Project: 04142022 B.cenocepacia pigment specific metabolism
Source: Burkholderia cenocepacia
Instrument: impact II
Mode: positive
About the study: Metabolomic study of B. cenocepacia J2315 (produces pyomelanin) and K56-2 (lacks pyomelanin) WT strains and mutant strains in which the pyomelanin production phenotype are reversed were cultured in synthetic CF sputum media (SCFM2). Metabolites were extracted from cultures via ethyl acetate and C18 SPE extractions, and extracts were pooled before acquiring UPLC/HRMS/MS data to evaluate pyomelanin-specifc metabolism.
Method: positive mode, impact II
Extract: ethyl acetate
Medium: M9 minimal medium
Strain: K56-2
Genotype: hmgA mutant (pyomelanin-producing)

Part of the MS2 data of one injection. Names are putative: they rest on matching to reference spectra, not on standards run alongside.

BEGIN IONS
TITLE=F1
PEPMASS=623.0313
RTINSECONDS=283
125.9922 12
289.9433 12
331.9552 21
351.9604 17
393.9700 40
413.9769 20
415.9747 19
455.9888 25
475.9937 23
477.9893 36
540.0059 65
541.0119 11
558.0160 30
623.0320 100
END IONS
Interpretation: Unassigned.

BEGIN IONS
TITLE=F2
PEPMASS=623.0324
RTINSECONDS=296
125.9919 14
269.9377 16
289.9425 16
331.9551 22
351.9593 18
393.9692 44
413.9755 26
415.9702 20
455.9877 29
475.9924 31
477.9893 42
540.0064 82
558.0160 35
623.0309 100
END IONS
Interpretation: Unknown.

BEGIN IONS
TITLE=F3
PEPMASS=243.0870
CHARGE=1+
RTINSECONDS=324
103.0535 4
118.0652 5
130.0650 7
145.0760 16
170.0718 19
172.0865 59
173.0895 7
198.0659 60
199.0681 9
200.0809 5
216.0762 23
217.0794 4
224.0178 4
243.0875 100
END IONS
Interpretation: [M+H]+ of lumichrome (C12H10N4O2); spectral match. Cc1cc2nc3nc(O)nc(O)c3nc2cc1C A positional isomer or stereoisomer could give the same spectrum.

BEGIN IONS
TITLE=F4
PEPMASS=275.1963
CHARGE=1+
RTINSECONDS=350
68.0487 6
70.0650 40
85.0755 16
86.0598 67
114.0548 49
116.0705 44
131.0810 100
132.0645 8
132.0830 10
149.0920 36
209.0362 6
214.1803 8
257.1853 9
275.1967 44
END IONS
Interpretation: Main product ions: 131.0810 C5H11N2O2+, 116.0705 C5H10NO2+, 114.0548 C5H8NO2+, 86.0598 C4H8NO+. Likely formula C13H26N2O4 ([M+H]+, ion C13H27N2O4+). Class: Carboxylic acids and derivatives. Estimated probability 0.99.
Chance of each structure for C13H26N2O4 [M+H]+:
- CCCCCCCC(=O)N(O)CCCC(N)C(=O)O (in silico) (0.13)
- something else (0.87)

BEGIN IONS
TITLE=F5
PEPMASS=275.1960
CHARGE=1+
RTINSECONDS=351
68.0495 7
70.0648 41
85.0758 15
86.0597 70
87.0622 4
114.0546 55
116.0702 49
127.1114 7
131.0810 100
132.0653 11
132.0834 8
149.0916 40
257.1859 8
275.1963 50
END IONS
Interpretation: Likely formula C13H26N2O4 ([M+H]+, ion C13H27N2O4+). Class: Carboxylic acids and derivatives. Estimated probability 1.00.
Chance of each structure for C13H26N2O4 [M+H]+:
- CCCCCCCC(=O)N(O)CCCC(N)C(=O)O (in silico) (0.13)
- something else (0.87)

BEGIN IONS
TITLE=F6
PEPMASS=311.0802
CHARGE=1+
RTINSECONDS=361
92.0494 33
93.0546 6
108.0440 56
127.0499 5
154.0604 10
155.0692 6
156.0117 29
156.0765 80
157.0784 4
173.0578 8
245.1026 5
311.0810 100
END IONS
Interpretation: Fragment formulas: 156.0765 C6H10N3O2+, 108.0440 C6H6NO+, 92.0494 C6H6N+. [M+H]+, C12H14N4O4S, COc1cc(NS(=O)(=O)c2ccc(N)cc2)nc(OC)n1, Sulfadimethoxine [level 2] The isomer Sulfadoxine (COc1ncnc(NS(=O)(=O)c2ccc(N)cc2)c1OC) fits about as well.

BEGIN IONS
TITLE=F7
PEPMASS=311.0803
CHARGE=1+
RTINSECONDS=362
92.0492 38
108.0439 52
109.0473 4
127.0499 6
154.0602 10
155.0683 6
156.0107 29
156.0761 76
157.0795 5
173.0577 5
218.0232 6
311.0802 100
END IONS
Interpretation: Neutral formula C12H14N4O4S ([M+H]+); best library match Sulfadimethoxine, SMILES COc1nc(NS(=O)(=O)c2ccc(N)cc2)cc(OC)n1. Could also be Sulfadoxine (COc1ncnc(NS(=O)(=O)c2ccc(N)cc2)c1OC).

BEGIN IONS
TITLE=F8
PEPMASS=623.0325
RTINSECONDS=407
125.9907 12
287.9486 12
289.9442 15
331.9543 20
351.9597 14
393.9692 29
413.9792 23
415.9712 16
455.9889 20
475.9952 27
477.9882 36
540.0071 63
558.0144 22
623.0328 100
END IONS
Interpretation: Unassigned.

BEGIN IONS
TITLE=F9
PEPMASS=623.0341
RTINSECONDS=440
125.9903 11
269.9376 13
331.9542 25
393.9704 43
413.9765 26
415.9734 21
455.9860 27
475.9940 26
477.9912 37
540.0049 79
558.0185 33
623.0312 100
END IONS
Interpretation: No annotation.

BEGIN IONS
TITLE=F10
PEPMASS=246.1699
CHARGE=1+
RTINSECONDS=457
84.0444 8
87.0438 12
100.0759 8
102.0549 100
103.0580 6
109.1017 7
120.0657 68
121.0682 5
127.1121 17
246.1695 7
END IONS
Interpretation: Composition C12H24NO4+; not identified further. Estimated probability 1.00.

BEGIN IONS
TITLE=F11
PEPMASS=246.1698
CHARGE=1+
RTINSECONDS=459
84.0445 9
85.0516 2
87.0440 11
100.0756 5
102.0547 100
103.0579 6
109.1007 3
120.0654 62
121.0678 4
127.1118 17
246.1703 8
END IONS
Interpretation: Composition C12H24NO4+; not identified further. Estimated probability 1.00.

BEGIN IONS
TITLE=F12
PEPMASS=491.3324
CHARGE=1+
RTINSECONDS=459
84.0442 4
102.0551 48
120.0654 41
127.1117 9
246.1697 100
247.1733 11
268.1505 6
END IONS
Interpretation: Composition C24H47N2O8+; not identified further. Estimated probability 0.98.

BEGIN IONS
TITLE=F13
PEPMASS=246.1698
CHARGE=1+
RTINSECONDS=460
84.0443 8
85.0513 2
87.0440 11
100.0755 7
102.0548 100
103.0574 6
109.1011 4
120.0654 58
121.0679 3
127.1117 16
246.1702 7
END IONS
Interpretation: Composition C12H24NO4+; not identified further. Estimated probability 1.00.

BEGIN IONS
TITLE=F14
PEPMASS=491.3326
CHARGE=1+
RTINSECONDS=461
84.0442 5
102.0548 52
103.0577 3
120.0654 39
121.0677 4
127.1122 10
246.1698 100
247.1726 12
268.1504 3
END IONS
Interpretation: Assigned ions: 246.1698 C12H24NO4+, 102.0548 C4H8NO2+. Composition C24H47N2O8+; not identified further. Estimated probability 0.98.

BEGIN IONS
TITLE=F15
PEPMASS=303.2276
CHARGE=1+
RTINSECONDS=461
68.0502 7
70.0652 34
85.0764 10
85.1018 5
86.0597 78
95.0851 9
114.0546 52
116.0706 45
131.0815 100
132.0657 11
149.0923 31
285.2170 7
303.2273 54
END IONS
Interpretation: Likely formula C15H30N2O4 ([M+H]+, ion C15H31N2O4+). Estimated probability 0.99.

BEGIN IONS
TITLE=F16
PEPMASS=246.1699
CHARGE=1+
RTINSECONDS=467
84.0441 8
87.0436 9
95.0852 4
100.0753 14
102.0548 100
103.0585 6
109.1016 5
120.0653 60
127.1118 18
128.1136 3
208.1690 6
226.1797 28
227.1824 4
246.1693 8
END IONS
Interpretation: Main product ions: 120.0653 C4H10NO3+, 102.0548 C4H8NO2+. Composition C12H24NO4+; not identified further. Estimated probability 1.00.

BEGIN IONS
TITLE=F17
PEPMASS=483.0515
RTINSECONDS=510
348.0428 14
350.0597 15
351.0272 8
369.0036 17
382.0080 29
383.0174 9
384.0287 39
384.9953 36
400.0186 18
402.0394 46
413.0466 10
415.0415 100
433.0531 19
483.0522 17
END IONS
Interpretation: No confident match or formula.

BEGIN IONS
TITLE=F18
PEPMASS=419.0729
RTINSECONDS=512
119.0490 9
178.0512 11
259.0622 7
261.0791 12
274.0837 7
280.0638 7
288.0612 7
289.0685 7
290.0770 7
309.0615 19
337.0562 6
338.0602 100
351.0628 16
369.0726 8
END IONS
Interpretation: Unknown.

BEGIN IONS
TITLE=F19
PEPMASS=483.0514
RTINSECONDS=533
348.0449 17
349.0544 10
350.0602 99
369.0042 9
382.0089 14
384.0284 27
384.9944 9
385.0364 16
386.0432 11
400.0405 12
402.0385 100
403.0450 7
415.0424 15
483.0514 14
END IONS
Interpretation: Not annotated.

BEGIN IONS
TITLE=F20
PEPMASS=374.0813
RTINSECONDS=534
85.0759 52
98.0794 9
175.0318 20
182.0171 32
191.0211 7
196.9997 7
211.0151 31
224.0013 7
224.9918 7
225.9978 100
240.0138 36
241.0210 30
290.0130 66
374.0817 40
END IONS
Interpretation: Unknown.

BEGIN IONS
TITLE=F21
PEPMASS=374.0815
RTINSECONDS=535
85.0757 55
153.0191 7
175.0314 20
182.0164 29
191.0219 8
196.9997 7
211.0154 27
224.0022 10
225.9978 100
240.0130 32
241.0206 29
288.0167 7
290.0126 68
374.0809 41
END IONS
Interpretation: No annotation.

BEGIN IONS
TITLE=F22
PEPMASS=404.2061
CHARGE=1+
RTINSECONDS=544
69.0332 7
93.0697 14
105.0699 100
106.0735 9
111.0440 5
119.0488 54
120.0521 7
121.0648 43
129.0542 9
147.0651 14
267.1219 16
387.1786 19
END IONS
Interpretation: Likely formula C22H26O6 ([M+NH4]+, ion C22H30NO6+). Estimated probability 0.94.
Chance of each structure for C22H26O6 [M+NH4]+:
- Cc1ccc(C2OC3COC(c4ccc(C)cc4)OC3C(C(O)CO)O2)cc1 (0.47)
- Cc1ccc(C2OCC(C(O)C(O)C3COC(c4ccc(C)cc4)O3)O2)cc1 (0.09)
- Cc1ccccc1C1OC2COC(c3ccccc3C)OC2C(C(O)CO)O1 (0.04)
- Cc1ccc(C2OCC(C3OC(c4ccc(C)cc4)OC3C(O)CO)O2)cc1 (0.03)
- something else (0.37)

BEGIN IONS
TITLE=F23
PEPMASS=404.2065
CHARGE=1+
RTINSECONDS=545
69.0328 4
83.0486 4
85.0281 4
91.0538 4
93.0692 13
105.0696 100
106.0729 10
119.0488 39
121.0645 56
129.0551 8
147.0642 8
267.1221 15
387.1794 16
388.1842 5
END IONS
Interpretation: Peaks explained: 387.1794 C22H27O6+, 267.1221 C14H19O5+, 121.0645 C8H9O+, 119.0488 C8H7O+, 105.0696 C8H9+, 93.0692 C7H9+. Likely formula C22H26O6 ([M+NH4]+, ion C22H30NO6+). Estimated probability 0.94.
Chance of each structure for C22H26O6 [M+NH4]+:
- Cc1ccc(C2OC3COC(c4ccc(C)cc4)OC3C(C(O)CO)O2)cc1 (0.47)
- Cc1ccc(C2OCC(C(O)C(O)C3COC(c4ccc(C)cc4)O3)O2)cc1 (0.09)
- Cc1ccccc1C1OC2COC(c3ccccc3C)OC2C(C(O)CO)O1 (0.04)
- Cc1ccc(C2OCC(C3OC(c4ccc(C)cc4)OC3C(O)CO)O2)cc1 (0.03)
- something else (0.37)

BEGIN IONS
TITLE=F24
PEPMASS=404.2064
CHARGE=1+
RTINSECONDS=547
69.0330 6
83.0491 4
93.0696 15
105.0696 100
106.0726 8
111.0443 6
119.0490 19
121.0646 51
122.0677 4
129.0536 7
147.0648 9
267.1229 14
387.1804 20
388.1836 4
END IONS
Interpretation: Likely formula C22H26O6 ([M+NH4]+, ion C22H30NO6+). Estimated probability 0.95.
Chance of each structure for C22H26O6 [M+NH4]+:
- Cc1ccc(C2OC3COC(c4ccc(C)cc4)OC3C(C(O)CO)O2)cc1 (0.47)
- Cc1ccc(C2OCC(C(O)C(O)C3COC(c4ccc(C)cc4)O3)O2)cc1 (0.09)
- Cc1ccccc1C1OC2COC(c3ccccc3C)OC2C(C(O)CO)O1 (0.04)
- Cc1ccc(C2OCC(C3OC(c4ccc(C)cc4)OC3C(O)CO)O2)cc1 (0.03)
- something else (0.37)

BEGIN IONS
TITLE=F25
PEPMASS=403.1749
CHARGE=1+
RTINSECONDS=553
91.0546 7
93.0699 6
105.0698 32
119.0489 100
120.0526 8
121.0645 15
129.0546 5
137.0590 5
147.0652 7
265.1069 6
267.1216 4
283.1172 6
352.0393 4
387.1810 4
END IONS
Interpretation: Likely formula C22H26O7 ([M+H]+, ion C22H27O7+). Class: Benzene and substituted derivatives. Estimated probability 0.96.
Chance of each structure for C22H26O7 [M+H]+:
- Cc1ccc(C2OC3COC(c4ccc(CO)cc4)OC3C(C(O)CO)O2)cc1 (in silico) (0.06)
- Cc1ccc(C2OCC3OC(c4ccc(CO)cc4)OC(C(O)CO)C3O2)cc1 (in silico) (0.04)
- Cc1ccc(C(=O)OCC(O)C(O)C(O)C2COC(c3ccc(C)cc3)O2)cc1 (in silico) (0.04)
- something else (0.86)

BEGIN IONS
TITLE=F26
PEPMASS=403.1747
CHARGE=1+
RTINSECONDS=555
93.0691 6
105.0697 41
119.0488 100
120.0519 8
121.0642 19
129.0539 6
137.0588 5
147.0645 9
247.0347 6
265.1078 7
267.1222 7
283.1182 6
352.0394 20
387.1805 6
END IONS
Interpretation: Likely formula C22H26O7 ([M+H]+, ion C22H27O7+). Estimated probability 0.95.
Chance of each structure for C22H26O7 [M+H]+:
- Cc1ccc(C2OC3COC(c4ccc(CO)cc4)OC3C(C(O)CO)O2)cc1 (in silico) (0.06)
- Cc1ccc(C2OCC3OC(c4ccc(CO)cc4)OC(C(O)CO)C3O2)cc1 (in silico) (0.04)
- Cc1ccc(C(=O)OCC(O)C(O)C(O)C2COC(c3ccc(C)cc3)O2)cc1 (in silico) (0.04)
- something else (0.86)

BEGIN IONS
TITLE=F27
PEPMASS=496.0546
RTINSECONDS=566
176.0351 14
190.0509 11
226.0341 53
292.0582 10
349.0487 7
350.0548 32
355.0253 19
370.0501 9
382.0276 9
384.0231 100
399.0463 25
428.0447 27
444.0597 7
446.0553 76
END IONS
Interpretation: No annotation.

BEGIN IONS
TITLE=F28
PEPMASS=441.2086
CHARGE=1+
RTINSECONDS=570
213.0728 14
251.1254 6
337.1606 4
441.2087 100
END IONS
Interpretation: Likely formula C20H34O9 ([M+Na]+, ion C20H34NaO9+). Estimated probability 0.97.

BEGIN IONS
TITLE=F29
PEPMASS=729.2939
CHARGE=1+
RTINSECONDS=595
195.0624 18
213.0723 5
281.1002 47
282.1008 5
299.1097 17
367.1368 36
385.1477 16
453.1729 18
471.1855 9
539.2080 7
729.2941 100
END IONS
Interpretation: Likely formula C32H50O17 ([M+Na]+, ion C32H50NaO17+). Estimated probability 1.00.
Chance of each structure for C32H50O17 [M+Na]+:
- CC(O)CC(=O)OC(C)CC(=O)OC(C)CC(=O)OC(C)CC(=O)OC(C)CC(=O)OC(C)CC(=O)OC(C)CC(=O)OC(C)CC(=O)O (in silico) (0.23)
- something else (0.77)

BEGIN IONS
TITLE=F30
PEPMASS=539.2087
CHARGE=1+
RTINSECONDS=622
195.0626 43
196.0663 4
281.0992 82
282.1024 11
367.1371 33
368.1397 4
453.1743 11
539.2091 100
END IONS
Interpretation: Peaks explained: 453.1743 C22H29O10+, 195.0626 C8H12NaO4+. Composition C24H36NaO12+; not identified further. Estimated probability 1.00.
